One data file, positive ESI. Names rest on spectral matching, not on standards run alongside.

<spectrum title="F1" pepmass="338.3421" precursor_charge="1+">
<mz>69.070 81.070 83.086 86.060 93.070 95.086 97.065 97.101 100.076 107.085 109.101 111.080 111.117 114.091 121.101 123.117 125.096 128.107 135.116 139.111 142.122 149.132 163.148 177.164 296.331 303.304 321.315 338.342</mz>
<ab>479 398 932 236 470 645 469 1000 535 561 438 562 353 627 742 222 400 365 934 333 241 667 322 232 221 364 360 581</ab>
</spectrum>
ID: Assigned ions: 135.116 C10H15+, 121.101 C9H13+, 97.101 C7H13+, 83.086 C6H11+. The ion is C22H44NO+. Estimated probability 1.00. RT = 9.7 min

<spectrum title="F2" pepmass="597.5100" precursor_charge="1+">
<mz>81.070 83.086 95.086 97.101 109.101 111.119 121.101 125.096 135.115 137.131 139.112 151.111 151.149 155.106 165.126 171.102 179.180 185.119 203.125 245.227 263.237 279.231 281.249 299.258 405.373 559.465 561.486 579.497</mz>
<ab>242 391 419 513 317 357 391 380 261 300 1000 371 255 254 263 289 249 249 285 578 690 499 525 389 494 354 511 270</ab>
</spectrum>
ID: Main product ions: 561.486 C36H65O4+, 279.231 C18H31O2+, 263.237 C18H31O+, 245.227 C18H29+, 139.112 C9H15O+, 97.101 C7H13+. Ion formula probably C36H69O6+. Estimated probability 0.87. RT = 9.8 min

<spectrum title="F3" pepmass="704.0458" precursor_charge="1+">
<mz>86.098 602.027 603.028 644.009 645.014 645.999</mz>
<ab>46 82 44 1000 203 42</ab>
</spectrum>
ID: Peaks explained: 645.999 C16H16ClF3N3O19+, 644.009 C18H18ClF3NO19+. Formula C19H21ClF3N3O20 ([M+H]+), rings plus double bonds: 9. No structure assigned. RT = 13.7 min

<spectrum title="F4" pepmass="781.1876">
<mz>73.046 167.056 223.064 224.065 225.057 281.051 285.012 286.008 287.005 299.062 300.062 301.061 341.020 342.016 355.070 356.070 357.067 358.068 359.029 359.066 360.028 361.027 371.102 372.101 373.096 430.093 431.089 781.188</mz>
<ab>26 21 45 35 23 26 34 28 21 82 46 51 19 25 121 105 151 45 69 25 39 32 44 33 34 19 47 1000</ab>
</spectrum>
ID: Not annotated. RT = 10.4 min

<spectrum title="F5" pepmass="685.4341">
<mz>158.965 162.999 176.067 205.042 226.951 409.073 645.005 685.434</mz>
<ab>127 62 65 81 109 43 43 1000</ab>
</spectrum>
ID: Unassigned. RT = 12.8 min

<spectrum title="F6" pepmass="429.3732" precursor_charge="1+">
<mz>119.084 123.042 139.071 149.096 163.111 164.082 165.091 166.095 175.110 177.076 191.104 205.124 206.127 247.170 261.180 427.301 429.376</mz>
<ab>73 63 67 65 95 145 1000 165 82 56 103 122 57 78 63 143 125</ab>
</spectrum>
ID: Main product ions: 165.091 C10H13O2+, 163.111 C11H15O+, 149.096 C10H13O+. The ion is C29H49O2+. Estimated probability 0.99. RT = 11.0 min

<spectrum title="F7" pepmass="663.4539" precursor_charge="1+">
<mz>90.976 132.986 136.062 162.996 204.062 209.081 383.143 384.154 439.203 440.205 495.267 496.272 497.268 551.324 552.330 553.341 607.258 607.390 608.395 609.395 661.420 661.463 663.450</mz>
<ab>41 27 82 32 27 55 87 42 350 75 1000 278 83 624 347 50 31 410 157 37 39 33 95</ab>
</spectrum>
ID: Losses: C4H8 (butene) to 607.390. Putatively Tris(2,4-di-tert-butylphenyl)phosphate (C42H63O4P, [M+H]+): CC(C)(C)c1cc(C(C)(C)C)ccc1OP(=O)(Oc1ccc(C(C)(C)C)cc1C(C)(C)C)Oc1ccc(C(C)(C)C)cc1C(C)(C)C. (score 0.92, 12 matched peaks). RT = 11.7 min

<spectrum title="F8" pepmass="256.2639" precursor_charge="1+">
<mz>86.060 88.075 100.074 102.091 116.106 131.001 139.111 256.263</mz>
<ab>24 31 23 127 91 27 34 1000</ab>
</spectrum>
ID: Likely formula C16H33NO ([M+H]+, ion C16H34NO+). Estimated probability 0.97. RT = 8.3 min.
Ranked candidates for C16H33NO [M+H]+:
- Palmitamide, CCCCCCCCCCCCCCCC(N)=O (0.23)
- not listed (0.77)

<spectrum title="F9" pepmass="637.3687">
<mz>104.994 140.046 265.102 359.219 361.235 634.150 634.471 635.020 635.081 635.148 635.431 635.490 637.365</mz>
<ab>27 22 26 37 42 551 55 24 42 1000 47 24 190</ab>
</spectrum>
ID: Unknown. RT = 9.5 min

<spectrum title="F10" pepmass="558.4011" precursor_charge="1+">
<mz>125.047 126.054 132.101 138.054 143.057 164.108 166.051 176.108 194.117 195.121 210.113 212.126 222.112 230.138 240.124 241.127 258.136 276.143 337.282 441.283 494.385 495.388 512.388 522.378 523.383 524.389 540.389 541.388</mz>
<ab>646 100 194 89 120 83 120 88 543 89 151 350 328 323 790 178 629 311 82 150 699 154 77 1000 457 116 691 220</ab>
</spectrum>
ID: Peaks explained: 540.389 C30H54NO7+, 522.378 C30H52NO6+, 494.385 C29H52NO5+. Likely formula C30H55NO8 ([M+H]+, ion C30H56NO8+). Estimated probability 0.97. RT = 7.6 min

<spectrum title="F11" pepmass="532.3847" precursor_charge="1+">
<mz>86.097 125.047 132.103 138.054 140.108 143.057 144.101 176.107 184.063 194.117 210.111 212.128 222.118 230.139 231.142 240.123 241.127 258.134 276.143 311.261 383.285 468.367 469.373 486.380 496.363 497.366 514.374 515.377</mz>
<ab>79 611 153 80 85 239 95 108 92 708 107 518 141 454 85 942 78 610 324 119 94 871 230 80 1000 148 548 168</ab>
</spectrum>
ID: Assigned ions: 514.374 C28H52NO7+, 496.363 C28H50NO6+, 468.367 C27H50NO5+, 258.134 C12H20NO5+, 240.123 C12H18NO4+, 194.117 C11H16NO2+. Likely formula C28H53NO8 ([M+H]+, ion C28H54NO8+). Estimated probability 0.97. RT = 7.4 min

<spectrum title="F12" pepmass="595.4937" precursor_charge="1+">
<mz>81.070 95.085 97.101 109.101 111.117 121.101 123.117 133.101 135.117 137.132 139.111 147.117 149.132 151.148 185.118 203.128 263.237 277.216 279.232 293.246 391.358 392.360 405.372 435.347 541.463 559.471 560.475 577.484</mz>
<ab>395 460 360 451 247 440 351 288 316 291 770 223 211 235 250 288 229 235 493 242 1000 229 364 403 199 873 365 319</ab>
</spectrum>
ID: Fragments: 559.471 C36H63O4+, 391.358 C26H47O2+, 279.232 C18H31O2+, 139.111 C9H15O+, 109.101 C8H13+, 95.085 C7H11+. Likely formula C36H66O6 ([M+H]+, ion C36H67O6+). Estimated probability 0.71. RT = 9.5 min.
Ranked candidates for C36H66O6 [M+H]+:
- 13,24-dioxohexatriacontanedioic acid, O=C(O)CCCCCCCCCCCC(=O)CCCCCCCCCCC(=O)CCCCCCCCCCCC(=O)O (0.04)
- CCCCCCC(O)CC=CCCCCCCC(C(=O)O)C(=CCCCCCCCCO)CCCCCCCC(=O)O (0.03)
- not listed (0.93)

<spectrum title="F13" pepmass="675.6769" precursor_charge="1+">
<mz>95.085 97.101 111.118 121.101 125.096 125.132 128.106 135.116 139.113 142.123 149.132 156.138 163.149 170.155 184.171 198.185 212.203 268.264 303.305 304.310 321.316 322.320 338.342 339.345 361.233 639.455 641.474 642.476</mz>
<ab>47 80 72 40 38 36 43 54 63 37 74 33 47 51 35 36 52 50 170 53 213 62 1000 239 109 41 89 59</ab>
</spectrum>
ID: Fragment formulas: 338.342 C22H44NO+, 321.316 C22H41O+. The ion is C44H87N2O2+. Estimated probability 0.99. RT = 9.7 min

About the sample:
Organism or sample type: Homo sapiens
Instrument: maXis
Material: blood plasma
Clinical group: HIV+, Never MDD
Aids status: AIDS
Title: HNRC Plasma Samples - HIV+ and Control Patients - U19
